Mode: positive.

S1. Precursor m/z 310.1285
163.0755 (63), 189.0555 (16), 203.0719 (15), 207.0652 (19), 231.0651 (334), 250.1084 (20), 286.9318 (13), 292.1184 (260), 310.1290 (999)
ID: C15H20NO6+; most likely C15H19NO6 as [M+H]+. No structure assigned. RT = 816 s.
Annotated peaks: 163.0755 = C10H11O2+; 189.0555 = C11H9O3+; 207.0652 = C11H11O4+; 231.0651 = C13H11O4+ loss of C2H9NO2; 250.1084 = C13H16NO4+ loss of C2H4O2; 292.1184 = C15H18NO5+ loss of H2O; 310.1290 = C15H20NO6+ (precursor)

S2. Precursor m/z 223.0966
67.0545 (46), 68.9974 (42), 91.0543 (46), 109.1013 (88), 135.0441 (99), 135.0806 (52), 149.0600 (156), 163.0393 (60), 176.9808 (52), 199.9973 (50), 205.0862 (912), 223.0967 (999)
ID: The ion is C12H15O4+. RT = 851 s.
Annotated peaks: 67.0545 = C5H7+; 68.9974 = C3HO2+; 91.0543 = C7H7+; 109.1013 = C8H13+; 135.0441 = C8H7O2+ loss of C4H8O2; 135.0806 = C9H11O+ loss of C3H4O3; 149.0600 = C9H9O2+ loss of C3H6O2; 163.0393 = C9H7O3+ loss of C3H8O; 205.0862 = C12H13O3+ loss of H2O; 223.0967 = C12H15O4+ (precursor)

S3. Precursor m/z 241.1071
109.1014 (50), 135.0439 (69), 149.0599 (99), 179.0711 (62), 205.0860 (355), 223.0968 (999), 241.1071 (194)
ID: C12H17O5+; most likely C12H16O5 as [M+H]+. No structure assigned. RT = 852 s.
Annotated peaks: 109.1014 = C8H13+; 135.0439 = C8H7O2+; 149.0599 = C9H9O2+ loss of C3H8O3; 179.0711 = C10H11O3+ loss of C2H6O2; 205.0860 = C12H13O3+ loss of 2 H2O; 223.0968 = C12H15O4+ loss of H2O; 241.1071 = C12H17O5+ (precursor)
Ranked candidates for C12H16O5 [M+H]+: CMPF, CCCc1oc(CCC(=O)O)c(C(=O)O)c1C 0.10; phenol A acid, Cc1c(C(C)C(C)O)cc(O)c(C(=O)O)c1O 0.09; 2,5-dipropylfuran-3,4-dicarboxylic acid, CCCc1oc(CCC)c(C(=O)O)c1C(=O)O 0.06; something else 0.75

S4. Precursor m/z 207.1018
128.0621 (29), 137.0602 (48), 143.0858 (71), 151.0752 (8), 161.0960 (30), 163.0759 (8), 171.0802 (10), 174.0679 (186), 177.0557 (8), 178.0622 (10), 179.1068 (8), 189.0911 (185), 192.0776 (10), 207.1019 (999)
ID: C12H15O3+; most likely C12H14O3 as [M+H]+. No structure assigned. RT = 868 s.
Annotated peaks: 128.0621 = C10H8+•; 137.0602 = C8H9O2+ loss of C4H6O; 143.0858 = C11H11+ loss of CH2O2 + H2O; 151.0752 = C9H11O2+ loss of C3H4O; 161.0960 = C11H13O+ loss of CH2O2; 163.0759 = C10H11O2+ loss of C2H4O; 171.0802 = C12H11O+ loss of 2 H2O; 174.0679 = C11H10O2+•; 177.0557 = C10H9O3+ loss of C2H6; 179.1068 = C11H15O2+ loss of CO; 189.0911 = C12H13O2+ loss of H2O; 207.1019 = C12H15O3+ (precursor)
Ranked candidates for C12H14O3 [M+H]+: 7,8-dihydroxy-4,5-dimethyl-3,4-dihydro-2H-naphthalen-1-one, Cc1cc(O)c(O)c2c1C(C)CCC2=O 0.24; something else 0.76

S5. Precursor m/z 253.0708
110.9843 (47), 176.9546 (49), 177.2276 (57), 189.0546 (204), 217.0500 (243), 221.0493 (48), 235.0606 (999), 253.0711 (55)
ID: C12H13O6+; most likely C12H12O6 as [M+H]+. No structure assigned. RT = 919 s.
Annotated peaks: 189.0546 = C11H9O3+ loss of CH2O2 + H2O; 217.0500 = C12H9O4+ loss of 2 H2O; 235.0606 = C12H11O5+ loss of H2O; 253.0711 = C12H13O6+ (precursor)

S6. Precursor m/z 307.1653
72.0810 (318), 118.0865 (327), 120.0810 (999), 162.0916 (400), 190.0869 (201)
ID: C16H23N2O4+; most likely C16H22N2O4 as [M+H]+. No structure assigned. Class: Carboxylic acids and derivatives. RT = 943 s.
Annotated peaks: 72.0810 = C4H10N+; 118.0865 = C5H12NO2+; 120.0810 = C8H10N+; 162.0916 = C10H12NO+; 190.0869 = C11H12NO2+
Ranked candidates for C16H22N2O4 [M+H]+: acetyl-phenylalanylvaline, CC(=O)NC(Cc1ccccc1)C(=O)NC(C(=O)O)C(C)C 0.30; something else 0.70

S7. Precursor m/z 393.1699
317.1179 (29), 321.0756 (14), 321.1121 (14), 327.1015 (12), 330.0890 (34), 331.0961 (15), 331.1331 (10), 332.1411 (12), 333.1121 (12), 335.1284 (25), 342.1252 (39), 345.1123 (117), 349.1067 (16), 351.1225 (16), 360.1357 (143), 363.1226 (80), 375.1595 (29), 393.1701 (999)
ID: The ion is C24H25O5+. RT = 943 s.
Annotated peaks: 317.1179 = C21H17O3+ loss of C3H8O2; 321.0756 = C19H13O5+ loss of C5H12; 321.1121 = C20H17O4+ loss of C4H8O; 327.1015 = C22H15O3+ loss of C2H10O2; 331.1331 = C22H19O3+ loss of C2H6O2; 333.1121 = C21H17O4+ loss of C3H8O; 335.1284 = C21H19O4+ loss of C3H6O; 342.1252 = C23H18O3+•; 345.1123 = C22H17O4+ loss of C2H8O; 351.1225 = C21H19O5+ loss of C3H6; 360.1357 = C23H20O4+•; 363.1226 = C22H19O5+ loss of C2H6; 375.1595 = C24H23O4+ loss of H2O; 393.1701 = C24H25O5+ (precursor)

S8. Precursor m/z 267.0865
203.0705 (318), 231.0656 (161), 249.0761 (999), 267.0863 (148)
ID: C13H15O6+; most likely C13H14O6 as [M+H]+. No structure assigned. RT = 944 s.
Annotated peaks: 203.0705 = C12H11O3+ loss of CH2O2 + H2O; 231.0656 = C13H11O4+ loss of 2 H2O; 249.0761 = C13H13O5+ loss of H2O; 267.0863 = C13H15O6+ (precursor)

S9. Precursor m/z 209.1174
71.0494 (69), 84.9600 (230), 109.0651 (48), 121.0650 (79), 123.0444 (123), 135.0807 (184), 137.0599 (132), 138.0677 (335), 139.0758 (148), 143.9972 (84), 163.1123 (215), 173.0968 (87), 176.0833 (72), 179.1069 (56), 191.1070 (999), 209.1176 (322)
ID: C12H17O3+; most likely C12H16O3 as [M+H]+. No structure assigned. RT = 949 s.
Annotated peaks: 71.0494 = C4H7O+; 109.0651 = C7H9O+; 121.0650 = C8H9O+ loss of C4H8O2; 123.0444 = C7H7O2+ loss of C5H10O; 135.0807 = C9H11O+ loss of C3H6O2; 137.0599 = C8H9O2+ loss of C4H8O; 138.0677 = C8H10O2+•; 139.0758 = C8H11O2+ loss of C4H6O; 163.1123 = C11H15O+ loss of CH2O2; 173.0968 = C12H13O+ loss of 2 H2O; 179.1069 = C11H15O2+ loss of CH2O; 191.1070 = C12H15O2+ loss of H2O; 209.1176 = C12H17O3+ (precursor)

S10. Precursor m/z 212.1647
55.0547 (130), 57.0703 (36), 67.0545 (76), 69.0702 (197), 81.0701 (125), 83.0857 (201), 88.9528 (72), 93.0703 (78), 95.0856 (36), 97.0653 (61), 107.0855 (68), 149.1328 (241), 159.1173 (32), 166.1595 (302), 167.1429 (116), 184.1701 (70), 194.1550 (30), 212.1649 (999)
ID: The ion is C12H22NO2+. RT = 957 s.
Annotated peaks: 55.0547 = C4H7+; 57.0703 = C4H9+; 67.0545 = C5H7+; 69.0702 = C5H9+; 81.0701 = C6H9+; 83.0857 = C6H11+; 93.0703 = C7H9+; 95.0856 = C7H11+; 97.0653 = C6H9O+; 107.0855 = C8H11+; 149.1328 = C11H17+ loss of CH5NO2; 159.1173 = C12H15+ loss of 2 H2O + NH3; 166.1595 = C11H20N+ loss of CH2O2; 167.1429 = C11H19O+ loss of CH3NO; 184.1701 = C11H22NO+ loss of CO; 194.1550 = C12H20NO+ loss of H2O; 212.1649 = C12H22NO2+ (precursor)

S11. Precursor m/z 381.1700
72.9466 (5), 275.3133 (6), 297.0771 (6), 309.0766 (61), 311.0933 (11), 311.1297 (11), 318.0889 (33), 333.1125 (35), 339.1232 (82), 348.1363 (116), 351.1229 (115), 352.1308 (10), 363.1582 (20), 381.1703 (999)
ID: The ion is C23H25O5+. RT = 984 s.
Annotated peaks: 297.0771 = C17H13O5+ loss of C6H12; 309.0766 = C18H13O5+ loss of C5H12; 333.1125 = C21H17O4+ loss of C2H8O; 339.1232 = C20H19O5+ loss of C3H6; 348.1363 = C22H20O4+•; 351.1229 = C21H19O5+ loss of C2H6; 381.1703 = C23H25O5+ (precursor)

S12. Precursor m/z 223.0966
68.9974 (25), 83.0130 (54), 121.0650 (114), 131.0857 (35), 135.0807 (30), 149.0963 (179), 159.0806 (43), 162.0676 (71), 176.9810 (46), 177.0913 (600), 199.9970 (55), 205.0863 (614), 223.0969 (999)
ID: C12H15O4+; most likely C12H14O4 as [M+H]+. No structure assigned. RT = 991 s.
Annotated peaks: 68.9974 = C3HO2+; 83.0130 = C4H3O2+; 121.0650 = C8H9O+; 131.0857 = C10H11+ loss of C2H4O4; 135.0807 = C9H11O+ loss of C3H4O3; 149.0963 = C10H13O+ loss of C2H2O3; 159.0806 = C11H11O+ loss of CH2O2 + H2O; 162.0676 = C10H10O2+•; 177.0913 = C11H13O2+ loss of CH2O2; 205.0863 = C12H13O3+ loss of H2O; 223.0969 = C12H15O4+ (precursor)

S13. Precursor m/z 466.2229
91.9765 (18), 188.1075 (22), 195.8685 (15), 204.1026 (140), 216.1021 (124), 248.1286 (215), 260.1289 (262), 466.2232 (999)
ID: Ion formula probably C27H32NO6+. RT = 999 s.
Annotated peaks: 188.1075 = C12H14NO+; 204.1026 = C12H14NO2+; 216.1021 = C13H14NO2+; 248.1286 = C14H18NO3+; 260.1289 = C15H18NO3+; 466.2232 = C27H32NO6+ (precursor)

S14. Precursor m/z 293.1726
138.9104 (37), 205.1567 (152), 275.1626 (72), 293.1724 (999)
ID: The ion is C15H26NaO4+. RT = 1004 s.
Annotated peaks: 205.1567 = C12H22NaO+ loss of C3H4O3; 275.1626 = C15H24NaO3+ loss of H2O; 293.1724 = C15H26NaO4+ (precursor)

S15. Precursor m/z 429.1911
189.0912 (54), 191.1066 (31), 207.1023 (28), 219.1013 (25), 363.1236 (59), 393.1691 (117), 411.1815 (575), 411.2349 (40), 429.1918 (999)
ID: The ion is C24H29O7+. RT = 1012 s.
Annotated peaks: 189.0912 = C12H13O2+; 191.1066 = C12H15O2+; 207.1023 = C12H15O3+; 219.1013 = C13H15O3+; 363.1236 = C22H19O5+ loss of C2H10O2; 411.1815 = C24H27O6+ loss of H2O; 429.1918 = C24H29O7+ (precursor)

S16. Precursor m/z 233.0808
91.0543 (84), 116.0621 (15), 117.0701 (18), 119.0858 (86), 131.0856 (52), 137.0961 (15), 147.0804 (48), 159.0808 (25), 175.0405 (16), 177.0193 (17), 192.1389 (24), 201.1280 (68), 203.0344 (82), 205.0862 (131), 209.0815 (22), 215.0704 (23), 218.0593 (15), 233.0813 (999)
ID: The ion is C13H13O4+. RT = 1014 s.
Annotated peaks: 91.0543 = C7H7+; 116.0621 = C9H8+•; 117.0701 = C9H9+; 119.0858 = C9H11+; 131.0856 = C10H11+; 147.0804 = C10H11O+ loss of C3H2O3; 159.0808 = C11H11O+ loss of C2H2O3; 177.0193 = C9H5O4+ loss of C4H8; 203.0344 = C11H7O4+ loss of C2H6; 205.0862 = C12H13O3+ loss of CO; 215.0704 = C13H11O3+ loss of H2O; 233.0813 = C13H13O4+ (precursor)

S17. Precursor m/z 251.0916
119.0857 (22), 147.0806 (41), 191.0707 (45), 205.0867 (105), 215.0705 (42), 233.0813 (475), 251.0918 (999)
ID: C13H14O5, seen as [M+H]+; assigned to Citrinin, CC1=C2C(=COC(C)C2C)C(=O)C(C(=O)O)=C1O. Class: Benzopyrans. RT = 1029 s.
Annotated peaks: 119.0857 = C9H11+; 147.0806 = C10H11O+; 191.0707 = C11H11O3+ loss of C2H4O2; 205.0867 = C12H13O3+ loss of CH2O2; 215.0705 = C13H11O3+ loss of 2 H2O; 233.0813 = C13H13O4+ loss of H2O; 251.0918 = C13H15O5+ (precursor)
Ranked candidates for C13H14O5 [M+H]+: Citrinin, CC1=C2C(=COC(C)C2C)C(=O)C(C(=O)O)=C1O 0.98; something else 0.02

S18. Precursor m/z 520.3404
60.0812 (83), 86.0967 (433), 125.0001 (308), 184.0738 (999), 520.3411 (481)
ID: C26H50NO7P, seen as [M+H]+: LPC 18:2. (lysophosphatidylcholine). RT = 1064 s.
Annotated peaks: 86.0967 = C5H12N+; 125.0001 = C2H6O4P+; 184.0738 = C5H15NO4P+; 520.3411 = C26H51NO7P+ (precursor)

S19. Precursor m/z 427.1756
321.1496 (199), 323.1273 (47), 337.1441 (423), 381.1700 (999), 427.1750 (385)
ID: C24H27O7+; most likely C24H26O7 as [M+H]+. No structure assigned. RT = 1069 s.
Annotated peaks: 321.1496 = C21H21O3+; 337.1441 = C21H21O4+ loss of C3H6O3; 381.1700 = C23H25O5+ loss of CH2O2; 427.1750 = C24H27O7+ (precursor)

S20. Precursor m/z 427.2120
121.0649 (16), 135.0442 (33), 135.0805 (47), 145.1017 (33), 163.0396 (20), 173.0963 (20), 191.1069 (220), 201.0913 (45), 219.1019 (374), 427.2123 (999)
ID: The ion is C25H31O6+. RT = 1076 s.
Annotated peaks: 121.0649 = C8H9O+; 135.0442 = C8H7O2+; 135.0805 = C9H11O+; 145.1017 = C11H13+; 163.0396 = C9H7O3+; 173.0963 = C12H13O+; 191.1069 = C12H15O2+; 201.0913 = C13H13O2+; 219.1019 = C13H15O3+; 427.2123 = C25H31O6+ (precursor)

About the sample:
Species: Camellia sinensis
Acquired on: Thermo Q-Exactive Focus
Material: dark tea leaves
Data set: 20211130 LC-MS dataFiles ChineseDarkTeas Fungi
